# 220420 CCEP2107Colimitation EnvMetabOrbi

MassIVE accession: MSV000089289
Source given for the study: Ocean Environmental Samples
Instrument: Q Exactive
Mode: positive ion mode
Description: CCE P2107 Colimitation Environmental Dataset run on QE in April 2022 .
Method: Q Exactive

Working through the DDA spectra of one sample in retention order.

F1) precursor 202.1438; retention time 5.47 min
strong [>50%]: 170.118 [C9H16NO2+ loss of CH4O]. medium [10-50%]: 97.101 [C7H13+],107.086 [C8H11+ loss of C2H9NO3],125.096 [C8H13O+ loss of C2H7NO2],135.081 [C9H11O+ loss of CH9NO2],142.123 [C8H16NO+ loss of C2H4O2],152.107 [C9H14NO+ loss of CH6O2],153.091 [C9H13O2+ loss of CH7NO]. weak [<10%]: 79.054 [C6H7+],83.086 [C6H11+],93.070 [C7H9+],124.112 [C8H14N+ loss of C2H6O3].
Call: Ion formula C10H20NO3+; adduct and structure open. Likely class: Fatty Acyls. (p = 1.00)

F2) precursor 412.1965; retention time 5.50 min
strong [>50%]: 377.160 [C20H25O7+ loss of H2O + NH3],395.171 [C20H27O8+ loss of NH3]. medium [10-50%]: 271.133 [C17H19O3+],285.149 [C18H21O3+],289.144 [C17H21O4+],299.128 [C18H19O4+],303.160 [C18H23O4+],313.144 [C19H21O4+ loss of CH9NO4],317.139 [C18H21O5+ loss of C2H9NO3],331.154 [C19H23O5+ loss of CH7NO3],331.191,335.149 [C18H23O6+ loss of C2H7NO2],341.138 [C20H21O5+ loss of H9NO3],349.165 [C19H25O6+ loss of CH5NO2],359.149 [C20H23O6+ loss of 2 H2O + NH3],359.186,377.198,412.200 [precursor].
Call: C20H30NO8+; most likely C20H26O8 as [M+NH4]+. No structure assigned. (p = 0.99)

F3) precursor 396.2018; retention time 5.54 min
strong [>50%]: 315.160 [C19H23O4+ loss of CH7NO3],343.155 [C20H23O5+ loss of 2 H2O + NH3],361.165 [C20H25O6+ loss of H2O + NH3],379.176 [C20H27O7+ loss of NH3]. medium [10-50%]: 255.138 [C17H19O2+],269.154 [C18H21O2+],283.133 [C18H19O3+],297.149 [C19H21O3+ loss of CH9NO4],301.144 [C18H21O4+ loss of C2H9NO3],315.123 [C18H19O5+ loss of C2H11NO2],319.155 [C18H23O5+ loss of C2H7NO2],325.144 [C20H21O4+ loss of H9NO3],333.133 [C18H21O6+ loss of C2H9NO],333.170 [C19H25O5+ loss of CH5NO2],361.127,368.223,379.137,396.207 [precursor].
Call: C20H30NO7+; most likely C20H26O7 as [M+NH4]+. No structure assigned. (p = 0.98)

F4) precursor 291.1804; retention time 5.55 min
strong [>50%]: 101.060 [C5H9O2+],107.086 [C8H11+],111.044 [C6H7O2+],129.055 [C6H9O3+],139.112 [C9H15O+],147.065 [C6H11O4+],149.096 [C10H13O+],167.107,201.112 [C10H17O4+ loss of C4H10O2]. medium [10-50%]: 79.054 [C6H7+],85.029 [C4H5O2+],93.070 [C7H9+],97.065 [C6H9O+],113.060 [C6H9O2+],121.101 [C9H13+],159.065 [C7H11O4+],183.102,273.171 [C14H25O5+ loss of H2O].
Call: C14H27O6+; most likely C14H26O6 as [M+H]+. No structure assigned. (p = 0.97)

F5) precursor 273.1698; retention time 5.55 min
strong [>50%]: 111.044 [C6H7O2+],129.055 [C6H9O3+],183.102 [C10H15O3+ loss of C4H10O2]. medium [10-50%]: 83.049 [C5H7O+],93.070 [C7H9+],97.065 [C6H9O+],101.060 [C5H9O2+],107.086 [C8H11+],121.101 [C9H13+],139.112 [C9H15O+],147.065 [C6H11O4+],149.096 [C10H13O+],167.107 [C10H15O2+],201.112 [C10H17O4+ loss of C4H8O],273.166. weak [<10%]: 85.029 [C4H5O2+],95.085 [C7H11+],113.060 [C6H9O2+].
Call: Ion formula C14H25O5+; adduct and structure open. (p = 1.00) Co-elutes with F4, which gives this ion as a fragment: possibly formed in the source.

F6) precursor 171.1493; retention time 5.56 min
strong [>50%]: 89.071 [C3H9N2O+ loss of C6H10],171.149 [precursor]. medium [10-50%]: 83.086 [C6H11+ loss of C3H8N2O],100.112 [C6H14N+ loss of C3H5NO]. weak [<10%]: 93.070,95.086,97.065 [C6H9O+ loss of C3H10N2],107.086 [C8H11+ loss of CH8N2O],113.107,135.117,142.147.
Call: C9H19N2O+; most likely C9H18N2O as [M+H]+. No structure assigned. (p = 0.96)

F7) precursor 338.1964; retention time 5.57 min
strong [>50%]: 321.170 [C18H25O5+ loss of NH3]. medium [10-50%]: 159.081 [C11H11O+],175.112 [C12H15O+],219.102 [C13H15O3+],221.117 [C13H17O3+],257.154 [C17H21O2+ loss of CH7NO3],265.107 [C14H17O5+ loss of C4H11N],285.149 [C18H21O3+ loss of 2 H2O + NH3],303.123,303.159 [C18H23O4+ loss of H2O + NH3],321.133,338.197 [precursor]. weak [<10%]: 203.107 [C13H15O2+],229.123 [C15H17O2+],247.097,257.117 [C16H17O3+ loss of C2H11NO2],275.128 [C16H19O4+ loss of C2H9NO],275.164 [C17H23O3+ loss of CH5NO2].
Call: Ion formula C18H28NO5+; adduct and structure open. (p = 1.00)

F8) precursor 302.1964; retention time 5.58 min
strong [>50%]: 249.149 [C15H21O3+ loss of 2 H2O + NH3],267.159 [C15H23O4+ loss of H2O + NH3]. medium [10-50%]: 81.070 [C6H9+],83.049 [C5H7O+],109.065 [C7H9O+],115.075 [C6H11O2+],139.075 [C8H11O2+],141.091 [C8H13O2+],165.091 [C10H13O2+],175.148 [C13H19+],203.143 [C14H19O+ loss of CH9NO4],211.096,221.154 [C14H21O2+ loss of CH7NO3],231.138 [C15H19O2+ loss of H9NO3],285.169 [C15H25O5+ loss of NH3]. weak [<10%]: 79.054 [C6H7+],107.086 [C8H11+],195.138 [C12H19O2+].
Call: Ion formula C15H28NO5+; adduct and structure open. (p = 1.00)
